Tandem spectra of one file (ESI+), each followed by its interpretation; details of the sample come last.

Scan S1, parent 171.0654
m/z 55.0548 = 5.2 C4H7+ (C4H4O4 lost), 65.0390 = 4.9 C5H5+ (C3H6O4 lost), 72.0448 = 12.0, 79.0545 = 5.0 C6H7+ (C2H4O4 lost), 83.0494 = 6.6 C5H7O+ (C3H4O3 lost), 83.0858 = 5.8 C6H11+ (C2O4 lost), 88.9528 = 7.6, 89.0712 = 19.7, 93.0701 = 6.6 C7H9+ (CH2O4 lost), 97.0649 = 9.4 C6H9O+ (C2H2O3 lost), 107.0493 = 5.4 C7H7O+ (CH2O2 + H2O lost), 107.0856 = 5.5, 109.0650 = 6.2 C7H9O+ (CH2O3 lost), 111.0443 = 54.7 C6H7O2+ (C2H4O2 lost), 111.0804 = 4.8, 125.0599 = 13.3 C7H9O2+ (CH2O2 lost), 125.0960 = 4.2, 130.9669 = 4.0, 135.0443 = 4.4 C8H7O2+ (2 H2O lost), 139.0391 = 100.0 C7H7O3+ (CH4O lost), 148.9773 = 10.8, 153.0549 = 6.1 C8H9O3+ (H2O lost), 153.0912 = 6.9, 155.0340 = 5.0 C7H7O4+ (CH4 lost), 171.0656 = 12.2 C8H11O4+ (precursor).
Annotation: Composition C8H11O4+; not identified further. tR 61 s.

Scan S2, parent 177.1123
m/z 58.0657 = 4.2, 81.0702 = 6.2 C6H9+ (C2H8O4 lost), 95.0857 = 7.6 C7H11+ (CH6O4 lost), 97.0650 = 100.0 C6H9O+ (C2H8O3 lost), 119.0493 = 10.2, 123.0806 = 9.6, 128.9509 = 12.1, 135.9455 = 5.0, 141.0911 = 77.5 C8H13O2+ (2 H2O lost), 146.9615 = 9.7, 153.9561 = 4.0.
Annotation: C8H17O4+; most likely C8H16O4 as [M+H]+. No structure assigned. tR 43 s.
Chance of each structure for C8H16O4 [M+H]+: 18% CC(O)C1(O)CCC(O)OC1C (in silico); 4% 2,3-Dihydropyrenophorolic acid, CC(O)CCC(O)CCC(=O)O; 78% something else

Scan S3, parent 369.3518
m/z 57.0703 = 11.7 C4H9+, 69.0702 = 11.3 C5H9+, 71.0858 = 11.8 C5H11+, 81.0703 = 36.6 C6H9+, 83.0857 = 27.0 C6H11+, 93.0701 = 13.6 C7H9+, 95.0859 = 52.0 C7H11+, 97.1014 = 9.8 C7H13+, 107.0855 = 10.8 C8H11+, 109.1013 = 44.2 C8H13+, 111.1169 = 14.0 C8H15+, 119.0852 = 9.9 C9H11+, 121.1012 = 15.7, 123.1167 = 12.2 C9H15+, 133.1014 = 13.2, 135.1169 = 32.9, 147.1172 = 75.9 C11H15+, 149.1328 = 33.8 C11H17+, 161.1324 = 62.7 C12H17+, 163.1483 = 7.1 C12H19+, 175.1486 = 15.7 C13H19+ (C14H26 lost), 189.1636 = 7.5 C14H21+ (C13H24 lost), 197.2529 = 6.4, 215.1791 = 8.1 C16H23+ (C11H22 lost), 243.2099 = 8.2 C18H27+ (C9H18 lost), 257.2257 = 8.3 C19H29+ (C8H16 lost), 313.2888 = 7.8 C23H37+ (C4H8 lost), 369.3519 = 100.0 C27H45+ (precursor).
Annotation: Composition C27H45+; not identified further. Likely class: Steroids and steroid derivatives. tR 14 s.

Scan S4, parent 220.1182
m/z 56.9655 = 9.5, 67.0548 = 5.6 C5H7+ (C4H11NO5 lost), 84.9599 = 21.4, 85.0285 = 8.4 C4H5O2+ (C5H13NO3 lost), 90.9769 = 11.8, 97.0649 = 6.6 C6H9O+ (C3H9NO4 lost), 101.0234 = 8.0 C4H5O3+ (C5H13NO2 lost), 107.0497 = 6.1 C7H7O+ (C2H11NO4 lost), 109.0651 = 6.7 C7H9O+ (C2H9NO4 lost), 121.0649 = 20.7 C8H9O+ (CH9NO4 lost), 123.0808 = 6.8, 125.0599 = 17.0 C7H9O2+ (C2H9NO3 lost), 139.0758 = 23.0 C8H11O2+ (CH7NO3 lost), 141.0545 = 7.7 C7H9O3+ (C2H9NO2 lost), 141.0916 = 5.0 C8H13O2+ (CH5NO3 lost), 143.0706 = 20.9 C7H11O3+ (C2H7NO2 lost), 147.0328 = 15.4, 149.0600 = 23.5 C9H9O2+ (H9NO3 lost), 165.0435 = 12.9, 167.0706 = 34.6 C9H11O3+ (2 H2O + NH3 lost), 175.0282 = 5.3, 181.0500 = 6.8, 185.0811 = 100.0 C9H13O4+ (H2O + NH3 lost), 191.0593 = 23.9, 203.0225 = 5.1, 203.0917 = 20.6 C9H15O5+ (NH3 lost).
Annotation: C9H18NO5+; most likely C9H14O5 as [M+NH4]+. No structure assigned. tR 48 s.
Chance of each structure for C9H14O5 [M+NH4]+: 4% 3-hydroxy-4-(6-oxooxan-2-yl)butanoic acid, O=C(O)CC(O)CC1CCCC(=O)O1; 4% 4-oxononanedioic acid, O=C(O)CCCCC(=O)CCC(=O)O; 3% O=C(O)CCC1CCC(CC(=O)O)O1 (in silico); 89% something else

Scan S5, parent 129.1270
m/z 55.0548 = 44.2 C4H7+ (C4H10O lost), 69.0703 = 100.0 C5H9+ (C3H8O lost), 71.0496 = 4.0 C4H7O+ (C4H10 lost), 83.0492 = 21.3, 83.0858 = 36.0 C6H11+ (C2H6O lost), 84.0445 = 14.4, 111.0806 = 13.3.
Annotation: C8H17O+; most likely C8H16O as [M+H]+. No structure assigned. tR 18 s.
Chance of each structure for C8H16O [M+H]+: 10% 1-Octen-3-ol, C=CC(O)CCCCC; 3% 3,4-dimethylhexanal, CCC(C)C(C)CC=O; 87% something else

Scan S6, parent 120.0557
m/z 52.0188 = 5.4 C3H2N+ (C3H4N2 lost), 66.0343 = 2.2 C4H4N+ (C2H2N2 lost), 68.0499 = 8.9, 79.0294 = 43.8 C4H3N2+ (C2H3N lost), 91.0545 = 2.2, 93.0449 = 28.6 C5H5N2+ (HCN lost), 120.0558 = 100.0 C6H6N3+ (precursor).
Annotation: Composition C6H6N3+; not identified further. tR 15 s.

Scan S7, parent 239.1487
m/z 89.0599 = 100.0 C4H9O2+ (C6H14O4 lost), 133.0861 = 35.2, 239.1474 = 6.6 C10H23O6+ (precursor).
Annotation: Composition C10H23O6+; not identified further. Likely class: Organooxygen compounds. Possibly formed in the source. tR 51 s.

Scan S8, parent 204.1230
m/z 81.0701 = 36.7 C6H9+ (C3H9NO4 lost), 84.9598 = 7.0, 86.0967 = 37.9, 95.0857 = 13.4 C7H11+ (C2H7NO4 lost), 97.0650 = 7.5 C6H9O+ (C3H9NO3 lost), 99.0805 = 17.2 C6H11O+ (C3H7NO3 lost), 107.0856 = 4.5 C8H11+ (CH7NO4 lost), 109.0650 = 47.3 C7H9O+ (C2H9NO3 lost), 113.0962 = 5.5 C7H13O+ (C2H5NO3 lost), 120.0809 = 4.8, 121.0649 = 7.7 C8H9O+ (CH9NO3 lost), 123.0806 = 18.9, 125.0597 = 4.7 C7H9O2+ (C2H9NO2 lost), 127.0755 = 34.7 C7H11O2+ (C2H7NO2 lost), 128.9509 = 4.3, 132.1021 = 46.9, 133.1052 = 4.6, 139.9822 = 5.0, 141.0911 = 100.0 C8H13O2+ (CH5NO2 lost), 151.0758 = 19.3 C9H11O2+ (2 H2O + NH3 lost), 157.1334 = 5.6, 163.9410 = 5.4, 169.0862 = 74.7 C9H13O3+ (H2O + NH3 lost), 187.0967 = 35.6 C9H15O4+ (NH3 lost).
Annotation: Composition C9H18NO4+; not identified further. tR 40 s.

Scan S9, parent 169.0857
m/z 56.9653 = 17.3, 67.0546 = 17.5 C5H7+ (C4H6O3 lost), 81.0338 = 13.8 C5H5O+ (C4H8O2 lost), 81.0702 = 58.9 C6H9+ (C3H4O3 lost), 83.0494 = 15.6 C5H7O+ (C4H6O2 lost), 84.9599 = 32.1, 95.0492 = 31.6 C6H7O+ (C3H6O2 lost), 95.0857 = 37.5 C7H11+ (C2H2O3 lost), 97.0650 = 17.0 C6H9O+ (C3H4O2 lost), 105.0700 = 17.1 C8H9+ (CH2O2 + H2O lost), 109.0286 = 39.4 C6H5O2+ (C3H8O lost), 109.0650 = 71.4 C7H9O+ (C2H4O2 lost), 111.0443 = 43.1 C6H7O2+ (C3H6O lost), 117.0386 = 30.1, 123.0444 = 34.1 C7H7O2+ (C2H6O lost), 123.0805 = 67.1, 125.0598 = 23.7 C7H9O2+ (C2H4O lost), 126.0317 = 15.5 C6H6O3+•, 126.0439 = 25.6, 127.0394 = 14.6 C6H7O3+ (C3H6 lost), 127.0755 = 14.4 C7H11O2+ (C2H2O lost), 133.0288 = 17.6, 137.0235 = 13.4, 141.0547 = 100.0 C7H9O3+ (C2H4 lost), 141.0911 = 44.9 C8H13O2+ (CO lost), 151.0394 = 38.7, 151.0757 = 33.0 C9H11O2+ (H2O lost), 169.0857 = 24.1 C9H13O3+ (precursor).
Annotation: Composition C9H13O3+; not identified further. tR 37 s.

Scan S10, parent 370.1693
m/z 85.0286 = 71.7 C4H5O2+, 97.0285 = 14.5 C5H5O2+, 99.0443 = 10.1 C5H7O2+, 103.0392 = 86.8 C4H7O3+, 109.0285 = 9.8 C6H5O2+, 127.0391 = 100.0 C6H7O3+, 140.0684 = 8.4, 145.0498 = 67.3 C6H9O4+, 163.0605 = 42.1 C6H11O5+, 183.0993 = 28.0, 209.0787 = 11.6, 217.0753 = 4.4, 289.0909 = 8.9 C12H17O8+ (C2H11NO2 lost).
Annotation: C14H28NO10+; most likely C14H24O10 as [M+NH4]+. No structure assigned. Likely class: Saccharolipids. tR 53 s.
Chance of each structure for C14H24O10 [M+NH4]+: 23% CCOC1OC(COC(=O)CC(C)(O)CC(=O)O)C(O)C(O)C1O; 7% CCOC1OC(CO)C(OC(=O)CC(C)(O)CC(=O)O)C(O)C1O; 70% something else

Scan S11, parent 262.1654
m/z 81.0700 = 33.9 C6H9+ (C6H15NO5 lost), 84.0446 = 33.2, 84.0810 = 16.3, 86.0966 = 100.0, 95.0493 = 11.5 C6H7O+ (C6H17NO4 lost), 99.0441 = 33.7 C5H7O2+ (C7H17NO3 lost), 109.0652 = 12.8 C7H9O+ (C5H15NO4 lost), 121.0649 = 30.6 C8H9O+ (C4H15NO4 lost), 127.0754 = 29.4 C7H11O2+ (C5H13NO3 lost), 131.0489 = 13.1 C9H7O+ (C3H17NO4 lost), 132.1020 = 41.4, 151.0757 = 12.4 C9H11O2+ (C3H13NO3 lost), 163.0758 = 31.4 C10H11O2+ (C2H13NO3 lost), 175.0278 = 38.4, 178.0862 = 11.7 C10H12NO2+ (C2H12O3 lost), 181.0866 = 30.3 C10H13O3+ (C2H11NO2 lost), 191.1067 = 16.0 C12H15O2+ (H9NO3 lost), 193.0382 = 12.2, 197.1292 = 61.2, 199.0963 = 32.4 C10H15O4+ (C2H9NO lost), 203.0594 = 28.8, 209.0813 = 13.0, 215.0589 = 58.0, 227.0916 = 29.0, 233.0693 = 30.5, 239.0387 = 12.1, 243.1341 = 32.1, 246.1488 = 13.4.
Annotation: Composition C12H24NO5+; not identified further. tR 37 s.

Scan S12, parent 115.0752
m/z 55.0548 = 51.4 C4H7+ (C2H4O2 lost), 69.0339 = 5.3 C4H5O+ (C2H6O lost), 69.0703 = 100.0 C5H9+ (CH2O2 lost), 73.0651 = 14.9 C4H9O+ (C2H2O lost), 74.0967 = 4.8, 97.0651 = 24.9 C6H9O+ (H2O lost), 115.0754 = 10.3 C6H11O2+ (precursor).
Annotation: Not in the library, but it fragments like Mevalolactone (CC1(O)CCOC(=O)C1) offset by -15.9949 = -O. Likely C6H10O2, observed as [M+H]+. Probably one oxygen fewer (a deoxy form); the site is not known. The link is tentative. tR 16 s.

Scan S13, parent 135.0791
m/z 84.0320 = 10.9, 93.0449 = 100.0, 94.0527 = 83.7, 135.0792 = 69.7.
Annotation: Unassigned. tR 23 s.

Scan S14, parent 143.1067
m/z 55.0548 = 13.6 C4H7+ (C4H8O2 lost), 57.0704 = 11.0 C4H9+ (C4H6O2 lost), 67.0547 = 4.8 C5H7+ (C3H8O2 lost), 69.0339 = 8.7 C4H5O+ (C4H10O lost), 71.0495 = 100.0 C4H7O+ (C4H8O lost), 73.0651 = 14.1 C4H9O+ (C4H6O lost), 81.0701 = 4.9 C6H9+ (C2H6O2 lost), 83.0494 = 9.7 C5H7O+ (C3H8O lost), 83.0858 = 12.4 C6H11+ (C2H4O2 lost), 84.9599 = 16.1, 85.0650 = 54.7 C5H9O+ (C3H6O lost), 97.1013 = 23.5 C7H13+ (CH2O2 lost), 107.0856 = 54.8 C8H11+ (2 H2O lost), 125.0962 = 39.3, 143.1068 = 16.0 C8H15O2+ (precursor).
Annotation: Composition C8H15O2+; not identified further. tR 57 s.

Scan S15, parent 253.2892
m/z 57.0705 = 100.0 C4H9+ (C14H28 lost), 71.0860 = 86.8 C5H11+ (C13H26 lost), 83.0859 = 6.3 C6H11+ (C12H26 lost), 85.1016 = 44.0 C6H13+ (C12H24 lost), 95.0857 = 13.1, 97.9064 = 8.0, 197.1321 = 7.7.
Annotation: Composition C18H37+; not identified further. tR 29 s.

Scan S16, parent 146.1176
m/z 86.0966 = 9.4 C5H12N+ (C2H4O2 lost), 100.1122 = 100.0 C6H14N+ (CH2O2 lost), 121.9663 = 7.3, 122.0193 = 15.9, 123.9645 = 26.7, 124.0150 = 6.1, 128.1072 = 6.3 C7H14NO+ (H2O lost).
Annotation: Composition C7H16NO2+; not identified further. Likely class: Carboxylic acids and derivatives. tR 50 s.

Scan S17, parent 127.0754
m/z 55.0185 = 4.1 C3H3O+ (C4H8O lost), 55.0548 = 5.4 C4H7+ (C3H4O2 lost), 56.9653 = 6.5, 57.0340 = 10.2 C3H5O+ (C4H6O lost), 67.0546 = 7.2 C5H7+ (C2H4O2 lost), 69.0703 = 4.4 C5H9+ (C2H2O2 lost), 71.0495 = 13.6 C4H7O+ (C3H4O lost), 79.0545 = 21.5 C6H7+ (CH4O2 lost), 81.0338 = 18.3 C5H5O+ (C2H6O lost), 81.0701 = 97.0 C6H9+ (CH2O2 lost), 82.0734 = 4.2, 83.0494 = 40.5 C5H7O+ (C2H4O lost), 84.9599 = 23.0, 85.0286 = 100.0 C4H5O2+ (C3H6 lost), 85.0650 = 23.9 C5H9O+ (C2H2O lost), 99.0805 = 23.6 C6H11O+ (CO lost), 102.9704 = 6.4, 109.0286 = 10.3, 109.0649 = 27.8 C7H9O+ (H2O lost), 109.0759 = 4.5, 127.0755 = 53.4 C7H11O2+ (precursor).
Annotation: Composition C7H11O2+; not identified further. tR 37 s.

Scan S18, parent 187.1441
m/z 72.0448 = 6.7 C3H6NO+ (C6H13NO lost), 86.0966 = 59.8 C5H12N+ (C4H7NO2 lost), 114.0915 = 4.4 C6H12NO+ (*CCCCNC(C)=O), 128.1071 = 85.2 C7H14NO+ (*CCCCCNC(C)=O), 145.1337 = 100.0 C7H17N2O+ (C2H2O lost), 187.1443 = 26.0 C9H19N2O2+ (precursor).
Annotation: C9H18N2O2, seen as [M+H]+. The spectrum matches N-(5-acetamidopentyl)acetamide, CC(=O)NCCCCCNC(C)=O (MSI level 2). Compound class: Organic acids and derivatives > Carboxylic acids and derivatives. tR 45 s.

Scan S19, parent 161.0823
m/z 54.0344 = 9.4 C3H4N+ (C5H5N3 lost), 66.0342 = 3.7 C4H4N+ (C4H5N3 lost), 67.0295 = 5.2 C3H3N2+ (C5H6N2 lost), 68.0499 = 31.5 C4H6N+ (C4H3N3 lost), 69.0451 = 7.4 C3H5N2+ (C5H4N2 lost), 79.0293 = 13.0 C4H3N2+ (C4H6N2 lost), 80.0497 = 3.5 C5H6N+ (C3H3N3 lost), 92.0496 = 8.9 C6H6N+ (C2H3N3 lost), 93.0449 = 53.5 C5H5N2+ (C3H4N2 lost), 95.0605 = 18.4 C5H7N2+ (C3H2N2 lost), 96.0445 = 20.6, 105.0449 = 3.3 C6H5N2+ (C2H4N2 lost), 107.0606 = 5.7 C6H7N2+ (C2H2N2 lost), 108.0557 = 6.8 C5H6N3+ (C3H3N lost), 111.0554 = 9.0, 119.0605 = 19.0 C7H7N2+ (CH2N2 lost), 120.0558 = 82.3 C6H6N3+ (C2H3N lost), 121.0638 = 23.7 C6H7N3+•, 134.0713 = 17.9 C7H8N3+ (HCN lost), 136.0505 = 4.4, 161.0824 = 100.0 C8H9N4+ (precursor).
Annotation: Composition C8H9N4+; not identified further. tR 23 s.

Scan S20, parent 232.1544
m/z 60.0813 = 4.7 C3H10N+ (C8H12O4 lost), 74.0604 = 27.7 C3H8NO+ (C8H14O3 lost), 84.9599 = 5.1, 85.0286 = 60.7 C4H5O2+ (C7H17NO2 lost), 86.0966 = 40.6 C5H12N+ (C6H10O4 lost), 97.0647 = 4.5 C6H9O+ (C5H13NO3 lost), 128.1071 = 38.6 C7H14NO+ (C4H8O3 lost), 130.0323 = 4.0, 132.1021 = 7.4 C6H14NO2+ (C5H8O2 lost), 145.1337 = 52.3, 169.1340 = 5.4, 173.0813 = 10.9 C8H13O4+ (C3H9N lost), 187.1443 = 100.0, 197.0807 = 4.8, 215.0593 = 5.5, 215.0907 = 4.3, 232.1546 = 25.2 C11H22NO4+ (precursor).
Annotation: Level 3: CAR 4:0 | C11H21NO4 | [M+H]+. tR 40 s.

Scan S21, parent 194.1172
m/z 56.9654 = 2.5, 58.0657 = 11.8 C3H8N+ (C8H8O2 lost), 79.0543 = 2.0 C6H7+ (C5H9NO2 lost), 89.0599 = 5.5, 91.0543 = 2.1 C7H7+ (C4H9NO2 lost), 105.0699 = 5.0 C8H9+ (C3H7NO2 lost), 107.0493 = 5.6 C7H7O+ (C4H9NO lost), 107.0857 = 5.1 C8H11+ (C3H5NO2 lost), 109.0650 = 2.0 C7H9O+ (C4H7NO lost), 109.9585 = 9.3, 118.0463 = 5.9, 120.0447 = 7.6 C7H6NO+ (C4H10O lost), 125.0599 = 4.1 C7H9O2+ (C4H7N lost), 133.1012 = 2.1, 135.0442 = 45.9 C8H7O2+ (C3H9N lost), 135.0804 = 6.7, 141.9706 = 2.1, 142.9780 = 2.5, 149.0597 = 5.3 C9H9O2+ (C2H7N lost), 149.0963 = 5.1, 153.0548 = 6.4, 161.0596 = 2.0, 163.0395 = 2.1, 165.0550 = 4.9, 170.9733 = 6.0, 176.1071 = 5.2 C11H14NO+ (H2O lost), 177.0912 = 2.0 C11H13O2+ (NH3 lost), 194.1177 = 100.0 C11H16NO2+ (precursor).
Annotation: Composition C11H16NO2+; not identified further. tR 52 s.

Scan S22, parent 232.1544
m/z 55.0548 = 9.6 C4H7+ (C7H15NO4 lost), 71.0497 = 8.7 C4H7O+ (C7H15NO3 lost), 72.0812 = 94.5, 74.0966 = 7.7, 81.0703 = 7.9 C6H9+ (C5H13NO4 lost), 84.9600 = 19.8, 85.0285 = 18.5 C4H5O2+ (C7H17NO2 lost), 86.0967 = 100.0, 95.0494 = 28.3 C6H7O+ (C5H15NO3 lost), 97.0650 = 65.6 C6H9O+ (C5H13NO3 lost), 99.0443 = 10.1 C5H7O2+ (C6H15NO2 lost), 109.0650 = 23.3 C7H9O+ (C4H13NO3 lost), 111.0807 = 17.7 C7H11O+ (C4H11NO3 lost), 113.0599 = 24.0 C6H9O2+ (C5H13NO2 lost), 137.0599 = 17.3 C8H9O2+ (C3H13NO2 lost), 139.0756 = 16.7 C8H11O2+ (C3H11NO2 lost), 151.0753 = 26.1 C9H11O2+ (C2H11NO2 lost), 161.0961 = 14.5 C11H13O+ (H9NO3 lost), 169.0864 = 17.6 C9H13O3+ (C2H9NO lost), 176.9388 = 20.7, 179.0708 = 9.8, 179.1066 = 9.0 C11H15O2+ (2 H2O + NH3 lost), 187.0279 = 64.4, 197.0809 = 37.5, 204.9336 = 17.0, 205.0390 = 85.4, 208.9557 = 17.4, 215.0913 = 28.8.
Annotation: Composition C11H22NO4+; not identified further. tR 62 s.

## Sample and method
Source: Homo sapiens
Instrument: Q Exactive
Preparation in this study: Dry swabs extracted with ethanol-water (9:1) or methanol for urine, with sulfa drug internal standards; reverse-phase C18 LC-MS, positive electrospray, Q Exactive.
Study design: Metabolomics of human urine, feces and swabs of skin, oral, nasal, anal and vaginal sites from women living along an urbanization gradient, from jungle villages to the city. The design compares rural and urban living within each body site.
Extract: ethanol-water (9:1)
Method: C18 positive ESI, Q Exactive
Material: vagina
Clinical group: healthy
Study: Amerindians UrbanizationGradient
